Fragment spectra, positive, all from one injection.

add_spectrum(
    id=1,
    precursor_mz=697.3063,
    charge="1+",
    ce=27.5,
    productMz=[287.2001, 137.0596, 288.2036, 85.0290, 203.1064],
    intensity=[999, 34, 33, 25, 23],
    label=["C19H27O2+", "", "", "", ""]
)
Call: Ion C34H49O15+; neutral C34H48O15, RDBE 11; structure open.

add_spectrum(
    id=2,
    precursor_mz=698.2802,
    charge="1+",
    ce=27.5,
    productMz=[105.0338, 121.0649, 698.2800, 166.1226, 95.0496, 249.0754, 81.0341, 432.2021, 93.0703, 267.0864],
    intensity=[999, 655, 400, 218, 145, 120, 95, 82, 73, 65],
    label=["C7H5O+", "C8H9O+", "C36H44NO13+ precursor", "C10H16NO+", "C6H7O+", "C13H13O5+", "C5H5O+", "C23H30NO7+", "C7H9+", "C13H15O6+"]
)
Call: Likely formula C36H43NO13 ([M+H]+, ion C36H44NO13+). (p = 0.86).

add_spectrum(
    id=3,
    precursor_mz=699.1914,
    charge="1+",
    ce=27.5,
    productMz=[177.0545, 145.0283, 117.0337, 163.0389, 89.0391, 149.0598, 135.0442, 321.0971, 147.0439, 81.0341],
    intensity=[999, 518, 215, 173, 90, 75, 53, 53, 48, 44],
    label=["C10H9O3+", "C9H5O2+", "C8H5O+", "C9H7O3+", "C7H5+", "C9H9O2+", "C8H7O2+", "C16H17O7+", "C9H7O2+", "C5H5O+"]
)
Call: Ion formula probably C34H35O16+. (p = 0.51).

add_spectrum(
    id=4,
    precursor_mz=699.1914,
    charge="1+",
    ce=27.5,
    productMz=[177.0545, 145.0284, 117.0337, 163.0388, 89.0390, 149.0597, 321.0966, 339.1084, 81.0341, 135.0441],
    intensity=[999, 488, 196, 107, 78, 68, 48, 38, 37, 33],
    label=["C10H9O3+", "C9H5O2+", "C8H5O+", "C9H7O3+", "C7H5+", "C9H9O2+", "C16H17O7+", "", "", ""]
)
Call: Ion formula probably C34H35O16+. (p = 0.51).

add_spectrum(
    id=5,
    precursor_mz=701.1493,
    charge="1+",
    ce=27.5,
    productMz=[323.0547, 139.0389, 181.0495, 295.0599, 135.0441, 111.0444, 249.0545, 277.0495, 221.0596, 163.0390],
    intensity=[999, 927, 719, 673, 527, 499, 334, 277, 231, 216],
    label=["C18H11O6+", "C7H7O3+", "C9H9O4+", "C17H11O5+", "C8H7O2+", "C6H7O2+", "C16H9O3+", "C17H9O4+", "C15H9O2+", "C9H7O3+"]
)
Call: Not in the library, but it fragments like Salvianolic acid B (O=C(C=Cc1ccc(O)c2c1C(C(=O)OC(Cc1ccc(O)c(O)c1)C(=O)O)C(c1ccc(O)c(O)c1)O2)OC(Cc1ccc(O)c(O)c1)C(=O)O) offset by -18.0106 = -H2O. (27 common, 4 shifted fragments) That gives C36H29O15+. Suggests water lost: an anhydro form, or an in-source dehydration ion of the same compound. The formula is firmer than the structure.

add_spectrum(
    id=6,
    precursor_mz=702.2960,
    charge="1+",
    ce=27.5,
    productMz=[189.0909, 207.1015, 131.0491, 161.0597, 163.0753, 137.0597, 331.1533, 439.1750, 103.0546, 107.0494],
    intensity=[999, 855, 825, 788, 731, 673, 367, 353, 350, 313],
    label=["C12H13O2+", "C12H15O3+", "C9H7O+", "C10H9O2+", "C10H11O2+", "C8H9O2+", "", "", "C8H7+", "C7H7O+"]
)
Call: Likely formula C32H44O16 ([M+NH4]+, ion C32H48NO16+). (p = 0.94).

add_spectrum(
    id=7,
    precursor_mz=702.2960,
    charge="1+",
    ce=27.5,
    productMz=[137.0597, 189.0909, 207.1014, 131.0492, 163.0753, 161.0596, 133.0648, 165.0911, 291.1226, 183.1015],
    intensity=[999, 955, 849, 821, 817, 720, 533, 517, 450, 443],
    label=["C8H9O2+", "C12H13O2+", "C12H15O3+", "C9H7O+", "C10H11O2+", "C10H9O2+", "C9H9O+", "C10H13O2+", "C16H19O5+", "C10H15O3+"]
)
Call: Likely formula C32H44O16 ([M+NH4]+, ion C32H48NO16+). (p = 0.94).

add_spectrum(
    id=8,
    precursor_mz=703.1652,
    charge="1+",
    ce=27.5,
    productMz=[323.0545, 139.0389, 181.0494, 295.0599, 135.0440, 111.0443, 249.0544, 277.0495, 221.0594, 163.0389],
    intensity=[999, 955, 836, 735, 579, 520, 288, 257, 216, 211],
    label=["C18H11O6+", "C7H7O3+", "C9H9O4+", "C17H11O5+", "C8H7O2+", "C6H7O2+", "C16H9O3+", "C17H9O4+", "C15H9O2+", "C9H7O3+"]
)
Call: Likely formula C36H30O15 ([M+H]+, ion C36H31O15+). (p = 0.99).
Structure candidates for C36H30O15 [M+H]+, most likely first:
- O=C(C=Cc1ccc(O)c2c1C(C(=O)OC(Cc1ccc(O)cc1)C(=O)O)C(c1ccc(O)c(O)c1)O2)OC(Cc1ccc(O)c(O)c1)C(=O)O (42%)
- O=C(C=Cc1ccc(O)c2c1C(C(=O)OC(Cc1ccc(O)c(O)c1)C(=O)O)C(c1ccc(O)c(O)c1)O2)OC(Cc1ccc(O)cc1)C(=O)O (in silico) (7%)
- not listed (51%)

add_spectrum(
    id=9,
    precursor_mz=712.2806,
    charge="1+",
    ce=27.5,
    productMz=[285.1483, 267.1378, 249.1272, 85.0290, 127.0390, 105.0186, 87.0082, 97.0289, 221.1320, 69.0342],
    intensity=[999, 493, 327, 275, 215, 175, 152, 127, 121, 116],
    label=["C18H21O3+", "C18H19O2+", "C18H17O+", "C4H5O2+", "C6H7O3+", "C3H5O4+", "C3H3O3+", "C5H5O2+", "C17H17+", "C4H5O+"]
)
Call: Likely formula C33H42O16 ([M+NH4]+, ion C33H46NO16+). (p = 0.99).

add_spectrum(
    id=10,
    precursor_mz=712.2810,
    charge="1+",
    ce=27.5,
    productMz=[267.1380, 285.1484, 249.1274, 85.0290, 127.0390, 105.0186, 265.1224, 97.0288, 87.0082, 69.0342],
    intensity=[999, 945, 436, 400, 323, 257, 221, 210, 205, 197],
    label=["C18H19O2+", "C18H21O3+", "C18H17O+", "C4H5O2+", "C6H7O3+", "C3H5O4+", "C18H17O2+", "C5H5O2+", "C3H3O3+", "C4H5O+"]
)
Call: Likely formula C33H42O16 ([M+NH4]+, ion C33H46NO16+). (p = 0.98).

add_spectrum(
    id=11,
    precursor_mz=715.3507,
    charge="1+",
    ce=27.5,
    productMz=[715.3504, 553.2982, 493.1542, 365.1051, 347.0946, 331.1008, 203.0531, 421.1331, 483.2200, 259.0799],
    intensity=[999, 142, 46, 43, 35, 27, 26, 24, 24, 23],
    label=["C33H56NaO15+ precursor", "C27H46NaO10+", "", "C12H22NaO11+", "C12H20NaO10+", "C12H20NaO9+", "C6H12NaO6+", "C15H26NaO12+", "C22H36NaO10+", "C9H16NaO7+"]
)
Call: Likely formula C33H56O15 ([M+Na]+, ion C33H56NaO15+). (p = 0.92).

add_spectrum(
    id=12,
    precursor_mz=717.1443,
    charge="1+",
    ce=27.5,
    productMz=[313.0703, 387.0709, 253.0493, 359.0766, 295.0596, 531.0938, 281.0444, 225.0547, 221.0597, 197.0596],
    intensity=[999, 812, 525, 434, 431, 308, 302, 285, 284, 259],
    label=["C17H13O6+", "C19H15O9+", "C15H9O4+", "C18H15O8+", "C17H11O5+", "C28H19O11+", "C16H9O5+", "C14H9O3+", "C15H9O2+", "C13H9O2+"]
)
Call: Likely formula C36H28O16 ([M+H]+, ion C36H29O16+). (p = 0.88).

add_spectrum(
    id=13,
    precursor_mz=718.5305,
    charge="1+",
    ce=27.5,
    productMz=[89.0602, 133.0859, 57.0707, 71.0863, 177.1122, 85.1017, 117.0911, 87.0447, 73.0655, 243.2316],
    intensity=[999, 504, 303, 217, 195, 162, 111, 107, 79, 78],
    label=["C4H9O2+", "C6H13O3+", "C4H9+", "C5H11+", "C8H17O4+", "C6H13+", "C6H13O2+", "C4H7O2+", "C4H9O+", "C15H31O2+"]
)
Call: Likely formula C35H72O13 ([M+NH4]+, ion C35H76NO13+). Likely class: Organooxygen compounds. (p = 0.99).
Structure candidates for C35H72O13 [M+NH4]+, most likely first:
- CCCCCCCCCCCOCCOCCOCCOCCOCCOCCOCCOCCOCCOCCOCCOCCO (48%)
- not listed (52%)

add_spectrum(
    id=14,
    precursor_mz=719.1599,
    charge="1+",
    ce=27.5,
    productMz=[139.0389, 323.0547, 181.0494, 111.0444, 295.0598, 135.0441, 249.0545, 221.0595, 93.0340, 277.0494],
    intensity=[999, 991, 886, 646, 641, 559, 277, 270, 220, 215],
    label=["C7H7O3+", "C18H11O6+", "C9H9O4+", "C6H7O2+", "C17H11O5+", "C8H7O2+", "C16H9O3+", "", "", "C17H9O4+"]
)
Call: Tentative: Salvianolic acid B (C36H30O16, [M+H]+), O=C(C=Cc1ccc(O)c2c1C(C(=O)OC(Cc1ccc(O)c(O)c1)C(=O)O)C(c1ccc(O)c(O)c1)O2)OC(Cc1ccc(O)c(O)c1)C(=O)O, or a close isomer.

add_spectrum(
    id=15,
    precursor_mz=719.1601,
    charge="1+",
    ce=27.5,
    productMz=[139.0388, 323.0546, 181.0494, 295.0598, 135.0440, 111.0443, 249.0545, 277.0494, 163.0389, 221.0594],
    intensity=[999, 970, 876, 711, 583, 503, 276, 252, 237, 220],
    label=["C7H7O3+", "C18H11O6+", "C9H9O4+ from *C(Cc1ccc(O)c(O)c1)C(=O)O", "C17H11O5+", "C8H7O2+", "C6H7O2+ from *c1ccc(O)c(O)c1", "C16H9O3+", "C17H9O4+", "C9H7O3+ caffeoyl acylium", ""]
)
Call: Salvianolic acid B, C36H30O16, [M+H]+, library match (level 2). SMILES O=C(C=Cc1ccc(O)c2c1C(C(=O)OC(Cc1ccc(O)c(O)c1)C(=O)O)C(c1ccc(O)c(O)c1)O2)OC(Cc1ccc(O)c(O)c1)C(=O)O.

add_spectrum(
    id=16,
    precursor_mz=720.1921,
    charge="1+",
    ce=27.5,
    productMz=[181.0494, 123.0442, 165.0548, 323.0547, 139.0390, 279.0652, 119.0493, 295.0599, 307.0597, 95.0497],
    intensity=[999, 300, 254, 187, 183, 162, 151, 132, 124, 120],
    label=["C9H9O4+", "C7H7O2+", "C9H9O3+", "C18H11O6+", "C7H7O3+", "C17H11O4+", "C8H7O+", "C17H11O5+", "C18H11O5+", "C6H7O+"]
)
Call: Likely formula C36H30O15 ([M+NH4]+, ion C36H34NO15+). (p = 0.98).
Structure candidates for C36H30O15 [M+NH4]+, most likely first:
- O=C(C=Cc1ccc(O)c2c1C(C(=O)OC(Cc1ccc(O)cc1)C(=O)O)C(c1ccc(O)c(O)c1)O2)OC(Cc1ccc(O)c(O)c1)C(=O)O (26%)
- O=C(C=Cc1ccc(O)c2c1C(C(=O)OC(Cc1ccc(O)c(O)c1)C(=O)O)C(c1ccc(O)c(O)c1)O2)OC(Cc1ccc(O)cc1)C(=O)O (in silico) (4%)
- O=C(C=Cc1ccc(O)c2c1C(C(=O)OC(Cc1ccc(O)c(O)c1)C(=O)O)C(c1ccc(O)c(O)c1)O2)OC(Cc1cccc(O)c1)C(=O)O (in silico) (3%)
- not listed (67%)

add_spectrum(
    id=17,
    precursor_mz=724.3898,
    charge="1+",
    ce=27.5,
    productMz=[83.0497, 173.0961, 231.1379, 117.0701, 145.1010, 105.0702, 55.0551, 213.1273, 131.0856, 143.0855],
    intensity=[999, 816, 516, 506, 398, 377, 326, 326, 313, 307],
    label=["C5H7O+", "C12H13O+", "C15H19O2+", "C9H9+", "C11H13+", "C8H9+", "C4H7+", "C15H17O+", "C10H11+", "C11H11+"]
)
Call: Likely formula C37H54O13 ([M+NH4]+, ion C37H58NO13+). (p = 0.96).

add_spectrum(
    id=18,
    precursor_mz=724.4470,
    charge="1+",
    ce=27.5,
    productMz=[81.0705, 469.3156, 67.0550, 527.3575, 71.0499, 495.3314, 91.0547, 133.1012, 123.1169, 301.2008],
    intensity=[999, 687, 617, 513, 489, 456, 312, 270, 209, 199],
    label=["C6H9+", "C26H45O7+", "C5H7+", "C29H51O8+", "C4H7O+", "", "C7H7+", "C10H13+", "C9H15+", "C16H29O5+"]
)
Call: Likely formula C35H62O14 ([M+NH4]+, ion C35H66NO14+). (p = 0.94).

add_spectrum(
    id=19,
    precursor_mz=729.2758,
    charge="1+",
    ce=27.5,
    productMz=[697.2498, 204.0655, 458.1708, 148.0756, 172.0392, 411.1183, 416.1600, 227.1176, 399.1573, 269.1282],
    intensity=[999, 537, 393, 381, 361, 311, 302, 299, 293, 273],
    label=["C37H37N4O10+ (loss of CH4O)", "C11H10NO3+", "C26H24N3O5+", "C9H10NO+", "C10H6NO2+", "C21H19N2O7+", "C24H22N3O4+", "C14H15N2O+", "C24H21N3O3+•", "C16H17N2O2+"]
)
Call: Formula C38H40N4O11, ion [M+H]+. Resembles Sao-PxB (C=CC1=C(C)C(=Cc2[nH]c(C3c4[nH]c(Cc5[nH]c(C=O)c(C)c5CCOC(=O)CC(=O)O)c(C)c4C(=O)C3C(=O)OC)c(CCC(=O)O)c2C)NC1=O) but not peak for peak; possibly an isomer.

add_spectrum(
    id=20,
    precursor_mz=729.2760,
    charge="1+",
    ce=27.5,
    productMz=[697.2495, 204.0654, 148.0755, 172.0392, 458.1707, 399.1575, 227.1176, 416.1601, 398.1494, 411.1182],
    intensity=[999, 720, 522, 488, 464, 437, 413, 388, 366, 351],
    label=["C37H37N4O10+ (loss of CH4O)", "C11H10NO3+", "C9H10NO+", "C10H6NO2+", "C26H24N3O5+", "C24H21N3O3+•", "C14H15N2O+", "C24H22N3O4+", "C24H20N3O3+", "C21H19N2O7+"]
)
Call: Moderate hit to Sao-PxB, C(CC(=O)O)c1c(C2c3[nH]c(Cc4[nH]c(C=O)c(C)c4CCOC(=O)CC(=O)O)c(C)c3C(=O)C2C(=O)OC)[nH]c(C=C2NC(=O)C(C=C)=C2C)c1C; C38H40N4O11 as [M+H]+. The formula is firmer than the structure.
